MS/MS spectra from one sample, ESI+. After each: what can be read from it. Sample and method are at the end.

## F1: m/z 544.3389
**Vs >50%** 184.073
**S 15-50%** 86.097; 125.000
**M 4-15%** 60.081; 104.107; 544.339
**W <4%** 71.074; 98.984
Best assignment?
Composition C26H52NNaO7P+; not identified further. Likely class: Glycerophospholipids. Another ion of the same compound would help confirm this. RT 2.8 min.
Assigned peaks: 60.081 C3H10N+; 86.097 C5H12N+; 104.107 C5H14NO+; 544.339 C26H52NNaO7P+ (precursor)

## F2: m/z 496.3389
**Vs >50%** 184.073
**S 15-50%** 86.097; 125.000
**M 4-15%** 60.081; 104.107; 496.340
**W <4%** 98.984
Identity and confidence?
lysophosphatidylcholine; LPC 16:0; C24H50NO7P; [M+H]+. RT 2.9 min.
Assigned peaks: 60.081 C3H10N+; 86.097 C5H12N+; 104.107 C5H14NO+; 125.000 C2H6O4P+; 184.073 C5H15NO4P+; 496.340 C24H51NO7P+ (precursor)

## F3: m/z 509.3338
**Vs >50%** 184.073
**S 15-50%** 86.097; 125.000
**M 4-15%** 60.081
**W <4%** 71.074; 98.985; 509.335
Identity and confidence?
Composition C24H50N2O7P+; not identified further. RT 2.8 min.
Assigned peaks: 60.081 C3H10N+; 86.097 C5H12N+; 125.000 C2H6O4P+; 184.073 C5H15NO4P+; 509.335 C24H50N2O7P+ (precursor)
Possible structures for C24H49N2O7P [M+H]+ (probability): CCCCCCCCCCCCCCCC(=O)NC(COP(=O)([O-])OCC[N+](C)(C)C)C(=O)O 0.14; other 0.86

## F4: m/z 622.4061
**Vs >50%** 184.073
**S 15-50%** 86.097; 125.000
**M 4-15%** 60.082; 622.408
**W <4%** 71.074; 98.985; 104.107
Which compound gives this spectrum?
C31H61NO9P+; most likely C31H61NO9P as [M]+. No structure assigned. RT 3.0 min.
Assigned peaks: 60.082 C3H10N+; 86.097 C5H12N+; 125.000 C2H6O4P+; 184.073 C5H15NO4P+; 622.408 C31H61NO9P+ (precursor)

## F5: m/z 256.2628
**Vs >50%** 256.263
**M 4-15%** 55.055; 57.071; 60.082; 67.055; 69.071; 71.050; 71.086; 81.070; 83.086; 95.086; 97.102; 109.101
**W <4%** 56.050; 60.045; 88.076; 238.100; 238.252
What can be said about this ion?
C16H34NO+; most likely C16H33NO as [M+H]+. No structure assigned. RT 2.8 min.
Assigned peaks: 55.055 C4H7+; 56.050 C3H6N+; 57.071 C4H9+ (loss of C12H25NO); 60.045 C2H6NO+ (loss of C14H28); 60.082 C3H10N+ (loss of C13H24O); 67.055 C5H7+ (loss of C11H27NO); 69.071 C5H9+ (loss of C11H25NO); 71.050 C4H7O+ (loss of C12H27N); 71.086 C5H11+ (loss of C11H23NO); 81.070 C6H9+ (loss of C10H25NO); 83.086 C6H11+ (loss of C10H23NO); 88.076 C4H10NO+ (loss of C12H24); 95.086 C7H11+ (loss of C9H23NO); 97.102 C7H13+ (loss of C9H21NO); 109.101 C8H13+ (loss of C8H21NO); 256.263 C16H34NO+ (precursor)
Possible structures for C16H33NO [M+H]+ (probability): 2-aminohexadec-3-en-1-ol, CCCCCCCCCCCCC=CC(N)CO 0.16; 1-aminohexadecan-2-one, CCCCCCCCCCCCCCC(=O)CN 0.03; other 0.81

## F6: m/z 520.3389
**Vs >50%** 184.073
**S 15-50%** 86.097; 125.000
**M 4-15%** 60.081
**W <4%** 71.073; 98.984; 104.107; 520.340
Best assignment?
[M+H]+ of LPC 18:2, C26H50NO7P (rule-based lipid annotation). The chain is known only by its carbons and double bonds. RT 2.8 min.
Assigned peaks: 60.081 C3H10N+; 86.097 C5H12N+; 125.000 C2H6O4P+; 184.073 C5H15NO4P+; 520.340 C26H51NO7P+ (precursor)

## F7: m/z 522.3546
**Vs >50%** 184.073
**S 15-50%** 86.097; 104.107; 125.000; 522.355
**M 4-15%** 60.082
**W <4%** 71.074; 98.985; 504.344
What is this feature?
LPC 18:1, C26H52NO7P, [M+H]+; lysophosphatidylcholine by its class-specific fragments. The chain is known only by its carbons and double bonds. RT 2.9 min.
Assigned peaks: 60.082 C3H10N+; 86.097 C5H12N+; 104.107 C5H14NO+; 125.000 C2H6O4P+; 184.073 C5H15NO4P+; 522.355 C26H53NO7P+ (precursor)

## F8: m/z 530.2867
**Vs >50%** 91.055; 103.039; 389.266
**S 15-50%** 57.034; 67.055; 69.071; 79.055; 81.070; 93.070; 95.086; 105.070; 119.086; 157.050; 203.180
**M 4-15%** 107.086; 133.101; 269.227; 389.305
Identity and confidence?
Composition C26H45NO8P+; not identified further. Likely class: Glycerophospholipids. RT 2.9 min.
Assigned peaks: 57.034 C3H5O+; 67.055 C5H7+; 69.071 C5H9+; 79.055 C6H7+; 81.070 C6H9+; 91.055 C7H7+; 93.070 C7H9+; 95.086 C7H11+; 103.039 C4H7O3+; 105.070 C8H9+; 107.086 C8H11+; 119.086 C9H11+; 133.101 C10H13+; 157.050 C7H9O4+; 203.180 C15H23+; 269.227 C20H29+; 389.305 C25H41O3+ (loss of CH4NO5P)

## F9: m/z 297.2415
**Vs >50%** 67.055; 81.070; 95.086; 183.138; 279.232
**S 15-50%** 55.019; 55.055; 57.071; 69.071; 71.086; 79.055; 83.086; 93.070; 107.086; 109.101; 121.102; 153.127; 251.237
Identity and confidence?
Composition C18H33O3+; not identified further. RT 3.0 min.
Assigned peaks: 55.019 C3H3O+; 55.055 C4H7+; 57.071 C4H9+; 67.055 C5H7+; 69.071 C5H9+; 71.086 C5H11+; 79.055 C6H7+; 81.070 C6H9+; 83.086 C6H11+; 93.070 C7H9+; 95.086 C7H11+; 107.086 C8H11+ (loss of C10H22O3); 109.101 C8H13+ (loss of C10H20O3); 121.102 C9H13+ (loss of C9H20O3); 153.127 C10H17O+ (loss of C8H16O2); 183.138 C11H19O2+ (loss of C7H14O); 251.237 C17H31O+ (loss of CH2O2); 279.232 C18H31O2+ (loss of H2O)

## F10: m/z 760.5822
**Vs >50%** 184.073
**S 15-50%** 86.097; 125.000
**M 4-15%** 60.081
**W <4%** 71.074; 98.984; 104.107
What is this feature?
Level 3: PC 34:1 | C42H82NO8P | [M+H]+. RT 3.0 min.
Assigned peaks: 60.081 C3H10N+; 86.097 C5H12N+; 125.000 C2H6O4P+; 184.073 C5H15NO4P+

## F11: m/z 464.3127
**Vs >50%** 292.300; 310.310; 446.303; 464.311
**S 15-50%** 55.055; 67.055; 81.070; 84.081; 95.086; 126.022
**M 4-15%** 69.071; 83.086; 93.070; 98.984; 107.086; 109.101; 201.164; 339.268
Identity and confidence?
[M+H]+ of C23H46NO6P. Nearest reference: LPE O-18:2; the fit is partial. The chain is known only by its carbons and double bonds. RT 3.0 min.
Assigned peaks: 81.070 C6H9+; 83.086 C6H11+; 84.081 C5H10N+; 93.070 C7H9+; 95.086 C7H11+; 98.984 H4O4P+; 107.086 C8H11+; 109.101 C8H13+; 292.300 C20H38N+ (loss of C3H9O6P); 310.310 C20H40NO+ (loss of C3H7O5P); 446.303 C23H45NO5P+ (loss of H2O); 464.311 C23H47NO6P+ (precursor)

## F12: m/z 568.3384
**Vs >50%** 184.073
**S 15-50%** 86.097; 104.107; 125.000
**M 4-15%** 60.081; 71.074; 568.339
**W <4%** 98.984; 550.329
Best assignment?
Level 3: LPC 22:6 | C30H50NO7P | [M+H]+. The chain is known only by its carbons and double bonds. RT 2.9 min.
Assigned peaks: 60.081 C3H10N+; 86.097 C5H12N+; 104.107 C5H14NO+; 125.000 C2H6O4P+; 184.073 C5H15NO4P+; 568.339 C30H51NO7P+ (precursor)

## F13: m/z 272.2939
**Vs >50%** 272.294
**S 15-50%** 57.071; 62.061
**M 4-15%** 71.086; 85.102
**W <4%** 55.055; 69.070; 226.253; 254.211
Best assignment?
Composition C17H38NO+; not identified further. RT 2.8 min.
Assigned peaks: 57.071 C4H9+; 62.061 C2H8NO+; 69.070 C5H9+; 71.086 C5H11+; 85.102 C6H13+ (loss of C11H25NO); 226.253 C15H32N+ (loss of C2H6O); 272.294 C17H38NO+ (precursor)

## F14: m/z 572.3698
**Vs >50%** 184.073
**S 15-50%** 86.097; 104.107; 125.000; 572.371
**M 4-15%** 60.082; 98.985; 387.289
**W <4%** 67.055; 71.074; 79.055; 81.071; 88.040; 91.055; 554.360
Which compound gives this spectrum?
[M+H]+ of LPC 22:4, C30H54NO7P (rule-based lipid annotation). Double-bond position and branching are not determined. RT 2.9 min.
Assigned peaks: 60.082 C3H10N+; 86.097 C5H12N+; 98.985 H4O4P+; 104.107 C5H14NO+; 125.000 C2H6O4P+; 184.073 C5H15NO4P+; 387.289 C25H39O3+ (loss of C5H16NO4P); 572.371 C30H55NO7P+ (precursor)

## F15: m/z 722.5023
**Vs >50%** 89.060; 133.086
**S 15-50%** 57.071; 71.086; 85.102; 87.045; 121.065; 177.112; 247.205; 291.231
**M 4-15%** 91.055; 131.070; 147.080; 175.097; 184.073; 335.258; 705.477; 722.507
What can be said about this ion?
Composition C37H72NO12+; not identified further. RT 3.0 min.
Assigned peaks: 57.071 C4H9+; 71.086 C5H11+; 85.102 C6H13+; 87.045 C4H7O2+; 89.060 C4H9O2+; 91.055 C7H7+; 121.065 C8H9O+; 131.070 C6H11O3+; 133.086 C6H13O3+; 147.080 C10H11O+; 175.097 C8H15O4+; 177.112 C8H17O4+; 184.073 C9H12O4+•; 247.205 C17H27O+; 291.231 C19H31O2+; 335.258 C21H35O3+; 705.477 C37H69O12+ (loss of NH3); 722.507 C37H72NO12+ (precursor)

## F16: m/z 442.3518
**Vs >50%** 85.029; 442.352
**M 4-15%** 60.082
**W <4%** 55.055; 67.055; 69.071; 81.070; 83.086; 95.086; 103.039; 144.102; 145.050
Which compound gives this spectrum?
acylcarnitine; CAR 18:1;O; C25H47NO5; [M+H]+. The places of the oxygens and of any double bond are not determined. RT 2.8 min.
Assigned peaks: 60.082 C3H10N+; 85.029 C4H5O2+; 442.352 C25H48NO5+ (precursor)

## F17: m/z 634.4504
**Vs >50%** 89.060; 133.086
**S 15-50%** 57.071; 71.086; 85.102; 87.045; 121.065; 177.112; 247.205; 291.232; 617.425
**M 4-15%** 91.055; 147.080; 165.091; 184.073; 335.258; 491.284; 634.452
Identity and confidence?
Neutral formula C33H60O10 ([M+NH4]+); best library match Nonoxynol-9, SMILES CCCCCCCCCc1ccc(OCCOCCOCCOCCOCCOCCOCCOCCOCCO)cc1. RT 3.0 min.
Assigned peaks: 57.071 C4H9+ from *CCCC; 71.086 C5H11+ from *CCCCC; 85.102 C6H13+ from *CCCCCC; 87.045 C4H7O2+; 89.060 C4H9O2+ from *CCOCCO; 91.055 C7H7+ benzyl/tropylium; 121.065 C8H9O+; 133.086 C6H13O3+ from *CCOCCOCCO; 147.080 C10H11O+; 165.091 C10H13O2+; 177.112 C8H17O4+ from *CCOCCOCCOCCO; 247.205 C17H27O+ from *CCOc1ccc(CCCCCCCCC)cc1; 291.232 C19H31O2+ from *CCOCCOc1ccc(CCCCCCCCC)cc1; 335.258 C21H35O3+ from *CCOCCOCCOc1ccc(CCCCCCCCC)cc1; 491.284 C24H43O10+ from *c1ccc(OCCOCCOCCOCCOCCOCCOCCOCCOCCO)cc1; 617.425 C33H61O10+ (loss of NH3); 634.452 C33H64NO10+ (precursor)

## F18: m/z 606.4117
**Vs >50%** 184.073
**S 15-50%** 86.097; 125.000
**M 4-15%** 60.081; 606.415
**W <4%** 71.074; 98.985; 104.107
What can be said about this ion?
C31H61NO8P+; most likely C31H60NO8P as [M+H]+. No structure assigned. RT 3.0 min.
Assigned peaks: 60.081 C3H10N+; 86.097 C5H12N+; 125.000 C2H6O4P+; 184.073 C5H15NO4P+; 606.415 C31H61NO8P+ (precursor)

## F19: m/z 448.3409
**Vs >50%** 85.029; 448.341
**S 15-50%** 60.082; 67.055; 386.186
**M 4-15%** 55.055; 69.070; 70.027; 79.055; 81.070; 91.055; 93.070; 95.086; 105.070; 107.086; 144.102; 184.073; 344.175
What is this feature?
C27H45NO4, [M+H]+: CAR 20:4 or an isomer (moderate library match). RT 2.9 min.
Assigned peaks: 55.055 C4H7+; 60.082 C3H10N+; 67.055 C5H7+; 69.070 C5H9+; 79.055 C6H7+; 81.070 C6H9+; 85.029 C4H5O2+; 91.055 C7H7+; 93.070 C7H9+; 95.086 C7H11+; 105.070 C8H9+; 107.086 C8H11+; 144.102 C7H14NO2+; 448.341 C27H46NO4+ (precursor)

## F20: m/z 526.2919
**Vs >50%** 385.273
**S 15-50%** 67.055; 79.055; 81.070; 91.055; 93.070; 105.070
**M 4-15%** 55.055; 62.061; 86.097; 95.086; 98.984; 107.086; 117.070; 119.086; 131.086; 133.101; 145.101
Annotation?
LPE 22:6, C27H44NO7P, [M+H]+; lysophosphatidylethanolamine by its class-specific fragments. The chain is known only by its carbons and double bonds. RT 2.9 min.
Assigned peaks: 55.055 C4H7+; 62.061 C2H8NO+; 67.055 C5H7+; 79.055 C6H7+; 81.070 C6H9+; 91.055 C7H7+; 93.070 C7H9+; 95.086 C7H11+; 98.984 H4O4P+; 105.070 C8H9+; 107.086 C8H11+; 117.070 C9H9+; 119.086 C9H11+; 131.086 C10H11+; 133.101 C10H13+; 145.101 C11H13+

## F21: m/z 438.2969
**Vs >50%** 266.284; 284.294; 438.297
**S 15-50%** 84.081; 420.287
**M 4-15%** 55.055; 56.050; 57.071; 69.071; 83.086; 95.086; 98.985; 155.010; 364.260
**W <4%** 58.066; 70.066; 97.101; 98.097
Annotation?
LPE O-16:1, C21H44NO6P, [M+H]+ (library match). Double-bond position and branching are not determined. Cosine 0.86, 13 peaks. RT 2.9 min.
Assigned peaks: 83.086 C6H11+; 84.081 C5H10N+; 95.086 C7H11+; 97.101 C7H13+; 98.097 C6H12N+; 98.985 H4O4P+; 155.010 C3H8O5P+; 266.284 C18H36N+ (loss of C3H9O6P); 284.294 C18H38NO+ (loss of C3H7O5P); 364.260 C18H39NO4P+ (loss of C3H6O2); 420.287 C21H43NO5P+ (loss of H2O); 438.297 C21H45NO6P+ (precursor)

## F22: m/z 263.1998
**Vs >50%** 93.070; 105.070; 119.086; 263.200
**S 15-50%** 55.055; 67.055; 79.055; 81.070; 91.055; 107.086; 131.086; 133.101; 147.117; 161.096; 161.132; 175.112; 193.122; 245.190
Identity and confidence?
Composition C17H27O2+; not identified further. RT 2.9 min.
Assigned peaks: 55.055 C4H7+; 67.055 C5H7+ (loss of C12H20O2); 79.055 C6H7+ (loss of C11H20O2); 81.070 C6H9+ (loss of C11H18O2); 91.055 C7H7+ (loss of C10H20O2); 93.070 C7H9+ (loss of C10H18O2); 105.070 C8H9+ (loss of C9H18O2); 107.086 C8H11+ (loss of C9H16O2); 119.086 C9H11+ (loss of C8H16O2); 131.086 C10H11+ (loss of C7H16O2); 133.101 C10H13+ (loss of C7H14O2); 147.117 C11H15+ (loss of C6H12O2); 161.096 C11H13O+ (loss of C6H14O); 161.132 C12H17+ (loss of C5H10O2); 175.112 C12H15O+ (loss of C5H12O); 193.122 C12H17O2+ (loss of C5H10); 245.190 C17H25O+ (loss of H2O); 263.200 C17H27O2+ (precursor)

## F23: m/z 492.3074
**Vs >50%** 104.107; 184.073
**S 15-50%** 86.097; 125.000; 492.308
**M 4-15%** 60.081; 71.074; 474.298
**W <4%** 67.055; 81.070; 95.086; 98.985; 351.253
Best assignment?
lysophosphatidylcholine; LPC 16:2; C24H46NO7P; [M+H]+. RT 2.8 min.
Assigned peaks: 60.081 C3H10N+; 86.097 C5H12N+; 104.107 C5H14NO+; 125.000 C2H6O4P+; 184.073 C5H15NO4P+; 474.298 C24H45NO6P+ (loss of H2O); 492.308 C24H47NO7P+ (precursor)

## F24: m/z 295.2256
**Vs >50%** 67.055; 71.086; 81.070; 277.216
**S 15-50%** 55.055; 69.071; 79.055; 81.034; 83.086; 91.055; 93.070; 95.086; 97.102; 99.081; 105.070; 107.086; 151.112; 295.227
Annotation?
Composition C18H31O3+; not identified further. RT 2.8 min.
Assigned peaks: 55.055 C4H7+; 67.055 C5H7+; 69.071 C5H9+; 71.086 C5H11+; 79.055 C6H7+; 81.034 C5H5O+; 81.070 C6H9+; 83.086 C6H11+; 91.055 C7H7+; 93.070 C7H9+; 95.086 C7H11+; 97.102 C7H13+ (loss of C11H18O3); 99.081 C6H11O+ (loss of C12H20O2); 105.070 C8H9+ (loss of C10H22O3); 107.086 C8H11+ (loss of C10H20O3); 151.112 C10H15O+ (loss of C8H16O2); 277.216 C18H29O2+ (loss of H2O); 295.227 C18H31O3+ (precursor)

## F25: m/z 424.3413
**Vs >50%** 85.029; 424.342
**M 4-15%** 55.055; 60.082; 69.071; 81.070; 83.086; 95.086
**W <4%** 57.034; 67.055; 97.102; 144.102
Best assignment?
Composition C25H46NO4+; not identified further. RT 2.9 min.
Assigned peaks: 55.055 C4H7+; 60.082 C3H10N+; 69.071 C5H9+; 81.070 C6H9+; 83.086 C6H11+; 85.029 C4H5O2+; 95.086 C7H11+; 424.342 C25H46NO4+ (precursor)

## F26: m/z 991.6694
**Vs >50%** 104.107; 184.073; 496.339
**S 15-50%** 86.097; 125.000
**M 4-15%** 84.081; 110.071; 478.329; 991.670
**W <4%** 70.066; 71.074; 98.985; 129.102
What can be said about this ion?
Composition C48H101N2O14P2+; not identified further. RT 2.9 min.
Assigned peaks: 84.081 C5H10N+; 86.097 C5H12N+; 104.107 C5H14NO+; 125.000 C2H6O4P+; 184.073 C5H15NO4P+; 478.329 C24H49NO6P+; 991.670 C48H101N2O14P2+ (precursor)

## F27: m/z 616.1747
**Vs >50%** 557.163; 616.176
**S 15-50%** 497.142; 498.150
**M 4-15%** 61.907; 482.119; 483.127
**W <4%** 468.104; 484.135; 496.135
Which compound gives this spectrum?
Unassigned. RT 2.9 min.

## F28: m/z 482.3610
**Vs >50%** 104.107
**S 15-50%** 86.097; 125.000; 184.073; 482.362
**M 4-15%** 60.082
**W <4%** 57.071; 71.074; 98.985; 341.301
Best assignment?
[M+H]+ of LPC O-16:0, C24H52NO6P; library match, given at the level the spectrum supports. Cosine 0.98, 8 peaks. RT 2.9 min.
Assigned peaks: 57.071 C4H9+; 60.082 C3H10N+; 86.097 C5H12N+; 104.107 C5H14NO+; 125.000 C2H6O4P+; 184.073 C5H15NO4P+; 482.362 C24H53NO6P+ (precursor)

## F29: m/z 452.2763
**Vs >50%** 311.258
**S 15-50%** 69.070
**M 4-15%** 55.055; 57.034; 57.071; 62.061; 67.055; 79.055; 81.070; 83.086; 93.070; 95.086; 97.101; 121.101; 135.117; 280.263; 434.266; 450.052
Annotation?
Lipid: LPE 16:1 (C21H42NO7P, [M+H]+). Double-bond position and branching are not determined. RT 2.8 min.
Assigned peaks: 55.055 C4H7+; 57.034 C3H5O+; 57.071 C4H9+; 62.061 C2H8NO+; 67.055 C5H7+; 69.070 C5H9+; 79.055 C6H7+; 81.070 C6H9+; 83.086 C6H11+; 93.070 C7H9+; 95.086 C7H11+; 97.101 C7H13+; 121.101 C9H13+; 135.117 C10H15+; 280.263 C18H34NO+ (loss of C3H9O6P); 311.258 C19H35O3+ (loss of C2H8NO4P); 434.266 C21H41NO6P+ (loss of H2O)

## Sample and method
Species: Golden Syrian hamster
Acquired on: Q Exactive Plus
Study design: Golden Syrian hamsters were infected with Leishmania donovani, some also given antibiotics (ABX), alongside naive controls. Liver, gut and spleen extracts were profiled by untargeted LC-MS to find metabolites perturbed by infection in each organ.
This injection: material: spleen; treatment: no antibiotics; health: infected with Leishmania donovani; method: C8 column, positive mode, Q Exactive Plus
Data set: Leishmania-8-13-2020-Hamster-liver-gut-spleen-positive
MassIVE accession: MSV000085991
